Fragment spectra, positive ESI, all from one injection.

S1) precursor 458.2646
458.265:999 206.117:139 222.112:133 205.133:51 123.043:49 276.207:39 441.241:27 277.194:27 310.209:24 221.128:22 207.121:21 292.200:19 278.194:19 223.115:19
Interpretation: Fragments: 222.112 C12H16NO3+, 206.117 C12H16NO2+, 205.133 C12H17N2O+. Ion C25H36N3O5+, likely [M+H]+ of C25H35N3O5; structure open. Class: Phenols. Elutes at 2.4 min.

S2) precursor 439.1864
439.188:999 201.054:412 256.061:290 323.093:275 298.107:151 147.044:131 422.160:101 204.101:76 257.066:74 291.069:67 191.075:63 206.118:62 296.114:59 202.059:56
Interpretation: Composition C24H27N2O6+; not identified further. Elutes at 2.8 min.

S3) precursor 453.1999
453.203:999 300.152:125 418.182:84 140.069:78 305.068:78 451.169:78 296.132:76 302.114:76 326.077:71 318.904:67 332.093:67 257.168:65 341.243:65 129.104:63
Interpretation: Ion C23H30N2NaO6+, likely [M+Na]+ of C23H30N2O6; structure open. Class: Phenols. Another ion of the same compound would help confirm this. Elutes at 2.9 min.

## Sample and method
Organism or sample type: Homo sapiens
MS platform: impact
Preparation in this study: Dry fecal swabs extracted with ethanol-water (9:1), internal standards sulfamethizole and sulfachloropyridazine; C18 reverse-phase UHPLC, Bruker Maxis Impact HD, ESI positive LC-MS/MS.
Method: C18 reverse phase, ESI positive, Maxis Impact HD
Time: day 18
Clinical group: healthy
Material: feces
Extract: ethanol-water (9:1)
Project: Malawi Legume Study
Accession: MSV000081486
